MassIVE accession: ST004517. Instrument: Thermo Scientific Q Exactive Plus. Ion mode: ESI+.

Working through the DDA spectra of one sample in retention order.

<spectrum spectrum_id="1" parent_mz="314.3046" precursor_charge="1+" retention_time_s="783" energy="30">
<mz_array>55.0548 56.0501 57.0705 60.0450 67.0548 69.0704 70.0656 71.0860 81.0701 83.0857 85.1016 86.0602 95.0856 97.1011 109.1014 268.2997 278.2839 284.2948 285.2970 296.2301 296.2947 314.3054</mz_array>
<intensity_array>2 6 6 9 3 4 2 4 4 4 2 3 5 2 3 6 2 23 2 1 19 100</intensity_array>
<ann>"C4H7+" "C3H6N+" "C4H9+" "C2H6NO+" "C5H7+" "C5H9+" "C4H8N+" "C5H11+" "C6H9+" "C6H11+" "C6H13+" "C4H8NO+" "C7H11+" "C7H13+" "C8H13+" "C18H38N+ loss of CH2O2" "C19H36N+ loss of 2 H2O" "C18H38NO+ loss of CH2O" "" "" "C19H38NO+ loss of H2O" "precursor"</ann>
</spectrum>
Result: Ion formula C19H40NO2+; adduct and structure open.
Candidates for C19H39NO2 [M+H]+, with the chance of each: 2-amino-1-hydroxynonadecan-3-one, CCCCCCCCCCCCCCCCC(=O)C(N)CO (10%); none of these (90%)

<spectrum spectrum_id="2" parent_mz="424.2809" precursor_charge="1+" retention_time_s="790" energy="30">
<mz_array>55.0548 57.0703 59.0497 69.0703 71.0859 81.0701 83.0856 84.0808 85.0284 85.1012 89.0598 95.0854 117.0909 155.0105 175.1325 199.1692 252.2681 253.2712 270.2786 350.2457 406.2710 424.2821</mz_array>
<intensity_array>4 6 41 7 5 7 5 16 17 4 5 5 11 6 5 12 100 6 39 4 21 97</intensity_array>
<ann>"C4H7+" "C4H9+" "C3H7O+" "C5H9+" "C5H11+" "C6H9+" "C6H11+" "C5H10N+" "C4H5O2+" "" "C4H9O2+" "C7H11+" "C6H13O2+" "C3H8O5P+" "C9H19O3+" "C12H23O2+" "C17H34N+" "" "C17H36NO+" "" "C20H41NO5P+ loss of H2O" "precursor"</ann>
</spectrum>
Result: C20H43NO6P+; most likely C20H42NO6P as [M+H]+. No structure assigned. Class: Glycerophospholipids.

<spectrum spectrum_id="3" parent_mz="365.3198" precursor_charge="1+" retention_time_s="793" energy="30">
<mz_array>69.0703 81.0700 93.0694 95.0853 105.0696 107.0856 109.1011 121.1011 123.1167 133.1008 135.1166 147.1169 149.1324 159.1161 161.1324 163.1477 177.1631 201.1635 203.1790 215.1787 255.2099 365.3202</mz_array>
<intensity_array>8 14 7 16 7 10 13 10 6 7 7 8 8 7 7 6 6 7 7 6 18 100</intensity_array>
<ann>"C5H9+" "C6H9+" "C7H9+" "C7H11+" "C8H9+" "C8H11+" "C8H13+" "C9H13+" "C9H15+" "C10H13+" "C10H15+" "C11H15+" "C11H17+" "C12H15+" "C12H17+" "C12H19+" "C13H21+" "C15H21+" "C15H23+" "C16H23+" "C19H27+" "precursor"</ann>
</spectrum>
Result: Ion formula C27H41+; adduct and structure open. Class: Steroids and steroid derivatives.

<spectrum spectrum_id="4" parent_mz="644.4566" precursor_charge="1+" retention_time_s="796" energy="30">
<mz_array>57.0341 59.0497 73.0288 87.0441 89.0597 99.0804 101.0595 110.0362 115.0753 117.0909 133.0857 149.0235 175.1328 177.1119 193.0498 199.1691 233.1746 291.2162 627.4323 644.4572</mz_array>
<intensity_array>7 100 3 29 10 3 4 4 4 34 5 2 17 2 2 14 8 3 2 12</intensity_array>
<ann>"C3H5O+" "C3H7O+" "" "C4H7O2+" "C4H9O2+" "" "" "" "C6H11O2+" "C6H13O2+" "C6H13O3+" "" "C9H19O3+" "" "" "C12H23O2+" "C12H25O4+" "" "" "precursor"</ann>
</spectrum>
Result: C31H66NO12+; most likely C31H62O12 as [M+NH4]+. No structure assigned.

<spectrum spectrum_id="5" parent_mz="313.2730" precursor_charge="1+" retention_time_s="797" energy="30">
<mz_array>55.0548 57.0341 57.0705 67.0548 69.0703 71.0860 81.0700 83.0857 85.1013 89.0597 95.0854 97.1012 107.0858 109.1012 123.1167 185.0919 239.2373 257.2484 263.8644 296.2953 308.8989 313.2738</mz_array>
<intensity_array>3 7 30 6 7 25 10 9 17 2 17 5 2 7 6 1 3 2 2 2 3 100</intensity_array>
<ann>"C4H7+" "C3H5O+" "C4H9+" "C5H7+" "C5H9+" "C5H11+" "C6H9+" "C6H11+" "C6H13+" "" "C7H11+" "C7H13+" "C8H11+" "C8H13+" "C9H15+" "" "C16H31O+ loss of C3H6O2" "" "" "" "" "precursor"</ann>
</spectrum>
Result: Ion formula C19H37O3+; adduct and structure open. Class: Glycerolipids.

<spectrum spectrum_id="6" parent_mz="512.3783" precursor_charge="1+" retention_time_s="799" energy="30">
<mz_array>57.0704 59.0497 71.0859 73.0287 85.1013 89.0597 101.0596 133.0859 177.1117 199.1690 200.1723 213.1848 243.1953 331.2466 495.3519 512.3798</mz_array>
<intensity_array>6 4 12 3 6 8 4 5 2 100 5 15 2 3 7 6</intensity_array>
<ann>"C4H9+" "" "C5H11+" "" "C6H13+" "C4H9O2+" "" "C6H13O3+" "" "C12H23O2+" "" "C13H25O2+" "" "" "C25H51O9+ loss of NH3" "precursor"</ann>
</spectrum>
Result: C25H54NO9+; most likely C25H50O9 as [M+NH4]+. No structure assigned.
Candidates for C25H50O9 [M+NH4]+, with the chance of each: CCCCCCCCCC(=O)OCCOCCOCCOCCOCCOCCOCCOC (10%); CCCCCCC(CC)C(=O)OCCOCCOCCOCCOCCOCCOCCOC (in silico) (4%); none of these (86%)

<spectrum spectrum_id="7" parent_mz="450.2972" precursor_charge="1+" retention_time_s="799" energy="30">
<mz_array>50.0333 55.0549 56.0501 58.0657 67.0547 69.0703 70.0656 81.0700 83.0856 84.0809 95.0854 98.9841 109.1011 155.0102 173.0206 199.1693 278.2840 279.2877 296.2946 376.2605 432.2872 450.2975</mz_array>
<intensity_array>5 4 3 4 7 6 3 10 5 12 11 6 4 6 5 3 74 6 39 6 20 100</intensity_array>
<ann>"" "" "C3H6N+" "" "C5H7+" "C5H9+" "C4H8N+" "C6H9+" "C6H11+" "C5H10N+" "C7H11+" "H4O4P+" "C8H13+" "C3H8O5P+" "C3H10O6P+" "" "C19H36N+" "" "C19H38NO+" "C19H39NO4P+ loss of C3H6O2" "" "precursor"</ann>
</spectrum>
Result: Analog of LPE O-18:2; mass difference -14.0157, -CH2. (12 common, 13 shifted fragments) That gives C22H44NO6P ([M+H]+). Most simply one CH2 fewer (demethylated form or lower homolog), position undetermined. The scaffold is a hypothesis.

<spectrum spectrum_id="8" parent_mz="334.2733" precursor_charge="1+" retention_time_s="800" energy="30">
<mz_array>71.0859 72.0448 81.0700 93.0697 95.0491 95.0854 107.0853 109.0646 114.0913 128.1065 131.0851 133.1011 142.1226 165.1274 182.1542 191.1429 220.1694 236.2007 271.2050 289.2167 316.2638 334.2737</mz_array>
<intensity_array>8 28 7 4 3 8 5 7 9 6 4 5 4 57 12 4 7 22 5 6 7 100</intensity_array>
<ann>"C5H11+" "C3H6NO+" "C6H9+" "C7H9+" "C6H7O+" "C7H11+" "C8H11+" "C7H9O+" "C6H12NO+" "C7H14NO+" "C10H11+" "C10H13+" "C8H16NO+" "C11H17O+" "C11H20NO+" "C13H19O+" "C14H22NO+" "C15H26NO+ loss of C6H10O" "C19H27O+ loss of C2H9NO" "C19H29O2+ loss of C2H7N" "C21H34NO+ loss of H2O" "precursor"</ann>
</spectrum>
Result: Tentative composition C21H36NO2+.

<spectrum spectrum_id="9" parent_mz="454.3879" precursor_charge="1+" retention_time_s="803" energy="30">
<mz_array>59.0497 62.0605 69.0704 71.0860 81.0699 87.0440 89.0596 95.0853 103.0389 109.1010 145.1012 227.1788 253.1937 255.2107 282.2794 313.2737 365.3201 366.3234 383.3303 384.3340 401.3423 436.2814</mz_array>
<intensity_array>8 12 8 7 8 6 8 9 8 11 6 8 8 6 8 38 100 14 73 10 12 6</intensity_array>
<ann>"C3H7O+" "" "C5H9+" "C5H11+" "C6H9+" "C4H7O2+" "" "C7H11+" "C4H7O3+" "C8H13+" "C11H13+" "C17H23+" "" "" "C18H36NO+" "C19H37O3+" "C27H41+ loss of H11NO4" "" "C27H43O+ loss of H9NO3" "" "C27H45O2+ loss of 2 H2O + NH3" ""</ann>
</spectrum>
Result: Ion formula C27H52NO4+; adduct and structure open. Class: Steroids and steroid derivatives.

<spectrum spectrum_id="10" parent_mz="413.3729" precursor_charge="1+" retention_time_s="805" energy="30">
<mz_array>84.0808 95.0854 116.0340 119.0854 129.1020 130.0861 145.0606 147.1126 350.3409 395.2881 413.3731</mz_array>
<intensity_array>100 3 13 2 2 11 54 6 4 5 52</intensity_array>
<ann>"C5H10N+" "" "C4H6NO3+" "" "" "C6H12NO2+" "C5H9N2O3+" "C6H15N2O2+" "C23H44NO+ loss of CH5NO2" "" "precursor"</ann>
</spectrum>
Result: C24H49N2O3+; most likely C24H48N2O3 as [M+H]+. No structure assigned. Class: Carboxylic acids and derivatives.
Candidates for C24H48N2O3 [M+H]+, with the chance of each: 2-amino-6-(octadecanoylamino)hexanoic acid, CCCCCCCCCCCCCCCCCC(=O)NCCCCC(N)C(=O)O (15%); Lys-C18:0, CCCCCCCCCCCCCCCCCC(=O)NC(CCCCN)C(=O)O (10%); none of these (75%)

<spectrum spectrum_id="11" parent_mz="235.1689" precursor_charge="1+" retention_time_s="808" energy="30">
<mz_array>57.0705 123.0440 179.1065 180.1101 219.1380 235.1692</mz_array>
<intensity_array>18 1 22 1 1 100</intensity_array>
<ann>"C4H9+" "C7H7O2+" "C11H15O2+ loss of C4H8" "" "" "precursor"</ann>
</spectrum>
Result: Ion formula C15H23O2+; adduct and structure open.

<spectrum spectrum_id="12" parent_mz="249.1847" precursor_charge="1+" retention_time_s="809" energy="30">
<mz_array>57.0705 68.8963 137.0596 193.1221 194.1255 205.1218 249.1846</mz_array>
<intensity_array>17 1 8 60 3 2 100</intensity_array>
<ann>"C4H9+" "" "C8H9O2+" "C12H17O2+ loss of C4H8" "" "" "precursor"</ann>
</spectrum>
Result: Ion formula C16H25O2+; adduct and structure open.
